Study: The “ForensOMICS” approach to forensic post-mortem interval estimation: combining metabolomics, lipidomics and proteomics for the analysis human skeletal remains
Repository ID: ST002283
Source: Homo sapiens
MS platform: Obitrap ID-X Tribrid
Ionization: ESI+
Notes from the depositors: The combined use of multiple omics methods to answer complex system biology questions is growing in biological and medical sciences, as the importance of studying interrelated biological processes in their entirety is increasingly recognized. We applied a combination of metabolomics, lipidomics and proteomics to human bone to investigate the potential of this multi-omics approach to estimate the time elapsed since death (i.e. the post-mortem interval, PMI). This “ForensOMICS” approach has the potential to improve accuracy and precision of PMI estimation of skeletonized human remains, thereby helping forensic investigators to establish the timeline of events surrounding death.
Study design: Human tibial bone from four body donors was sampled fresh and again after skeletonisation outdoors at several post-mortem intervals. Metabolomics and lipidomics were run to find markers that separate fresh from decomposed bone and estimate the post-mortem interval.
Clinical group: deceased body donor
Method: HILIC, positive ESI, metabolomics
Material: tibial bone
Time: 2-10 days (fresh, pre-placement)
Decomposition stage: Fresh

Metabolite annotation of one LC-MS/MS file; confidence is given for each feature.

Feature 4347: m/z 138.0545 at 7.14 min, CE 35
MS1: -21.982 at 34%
55.9341;214
56.0129;119 C2H2NO+ (C5H6O lost)
78.0334;102 C5H4N+ (C2H4O2 lost)
88.9546;57
93.0568;67 C6H7N+•
94.0647;345 C6H8N+ (CO2 lost)
96.0440;465 C5H6NO+ (C2H2O lost)
121.0103;74
124.0387;62 C6H6NO2+ (CH2 lost)
132.9635;63
138.0545;1000 C7H8NO2+ precursor
Composition C7H8NO2+; not identified further. Estimated probability 1.00.
Chance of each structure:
- Homarine, C[n+]1ccccc1C(=O)[O-] as [M+H]+, p=0.30
- Trigonelline, C[n+]1cccc(C(=O)[O-])c1 as [M]+, p=0.05
- not listed, p=0.65

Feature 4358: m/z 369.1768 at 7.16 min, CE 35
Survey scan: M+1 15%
70.0646;243 C4H8N+
98.0597;973 C5H8NO+
105.0929;234
116.0701;986 C5H10NO2+
117.9413;222
126.0546;657 C6H8NO2+
142.1482;209
169.0963;604 C8H13N2O2+
173.0915;908 C7H13N2O3+
197.0913;1000 C9H13N2O3+
254.1128;514 C11H16N3O4+
294.8396;233
313.2751;214
351.1674;289
Ion C16H25N4O6+, likely [M+H]+ of C16H24N4O6; structure open. Estimated probability 0.93.
Chance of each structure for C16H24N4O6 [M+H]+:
- CC(NC(=O)C1CCCN1C=O)C(=O)NCC(=O)N1CCCC1C(=O)O (in silico), p=0.22
- not listed, p=0.78

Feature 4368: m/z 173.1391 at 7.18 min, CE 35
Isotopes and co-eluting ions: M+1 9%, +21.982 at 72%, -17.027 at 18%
57.0696;52 C4H9+
58.0285;548 C2H4NO+
100.0752;56 C5H10NO+ (C2H7N3 lost)
113.1068;169 C6H13N2+ (CH4N2O lost)
114.0909;1000 C6H12NO+ (CH5N3 lost)
173.1391;133 C7H17N4O+ precursor
Ion C7H17N4O+, likely [M+H]+ of C7H16N4O; structure open. Estimated probability 0.99.
Chance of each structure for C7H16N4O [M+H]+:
- 5-(diaminomethylideneamino)-N-methylpentanamide, CNC(=O)CCCCN=C(N)N, p=0.43
- not listed, p=0.57

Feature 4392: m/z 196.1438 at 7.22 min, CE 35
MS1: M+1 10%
70.0647;30 C4H8N+
71.0601;32 C3H7N2+
81.8891;29
87.8725;29
109.0757;51 C6H9N2+ (C4H9NO lost)
113.0705;158 C5H9N2O+ (C5H9N lost)
114.9063;30
153.1017;263 C8H13N2O+ (C2H5N lost)
178.1332;148 C10H16N3+ (H2O lost)
196.1438;1000 C10H18N3O+ precursor
Ion C10H18N3O+, likely [M+H]+ of C10H17N3O; structure open. Estimated probability 0.90.

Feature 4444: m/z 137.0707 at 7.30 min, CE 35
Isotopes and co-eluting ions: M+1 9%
53.0383;28 C4H5+ (C3H4N2O lost)
65.0383;31 C5H5+ (C2H4N2O lost)
67.0539;28 C5H7+ (C2H2N2O lost)
78.0335;19 C5H4N+ (C2H5NO lost)
79.0413;18
92.0491;18 C6H6N+ (CH3NO lost)
93.0569;31
94.0647;439 C6H8N+ (HNCO lost)
96.0440;92 C5H6NO+ (C2H3N lost)
110.0596;185 C6H8NO+ (HCN lost)
137.0705;1000 C7H9N2O+ precursor
Putatively 1-Methylnicotinamide (C7H9N2O, [M]+): O=C(N)c1ccc[n+](C)c1

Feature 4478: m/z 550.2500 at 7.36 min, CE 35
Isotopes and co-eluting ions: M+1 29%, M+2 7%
86.0960;50 C5H12N+
136.0751;1000 C8H10NO+
197.1279;81 C10H17N2O2+
205.0966;67 C11H13N2O2+
223.1070;244 C11H15N2O3+
225.1227;67 C11H17N2O3+
239.1019;92 C11H15N2O4+
251.1019;60 C12H15N2O4+
312.1544;75 C14H22N3O5+
326.1339;62 C14H20N3O6+
429.2128;145
447.2236;113
457.2078;96
475.2181;57
Ion C25H36N5O9+, likely [M+H]+ of C25H35N5O9; structure open. Likely class: Polypeptides. Estimated probability 0.99.
Chance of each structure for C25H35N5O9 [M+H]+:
- CC(C)CC(NC(=O)C1CCC(=O)N1)C(=O)NC(CO)C(=O)NC(Cc1ccc(O)cc1)C(=O)NCC(=O)O (in silico), p=0.12
- CCC(C)C(NC(=O)C1CCC(=O)N1)C(=O)NC(CO)C(=O)NC(Cc1ccc(O)cc1)C(=O)NCC(=O)O (in silico), p=0.04
- not listed, p=0.84

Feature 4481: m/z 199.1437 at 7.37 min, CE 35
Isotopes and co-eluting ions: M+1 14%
55.0540;46 C4H7+
70.0647;151 C4H8N+
72.0441;36 C3H6NO+
72.0804;60 C4H10N+
74.0960;327 C4H12N+
83.0850;31 C6H11+
100.0751;80 C5H10NO+ (C5H9NO lost)
116.0361;23
116.0701;29 C5H10NO2+ (C5H9N lost)
155.1536;55 C9H19N2+ (CO2 lost)
186.1617;21
199.1434;1000 C10H19N2O2+ precursor
Composition C10H19N2O2+; not identified further. Estimated probability 0.98.

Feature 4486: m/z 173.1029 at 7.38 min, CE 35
60.0553;95
70.0648;143 C4H8N+
72.0440;284 C3H6NO+
114.0545;58 C5H8NO2+ (CH5N3 lost)
114.0908;59
141.0765;1000 C5H9N4O+ (CH4O lost)
142.0605;536 C5H8N3O2+ (CH5N lost)
Composition C6H13N4O2+; not identified further. Estimated probability 0.99.
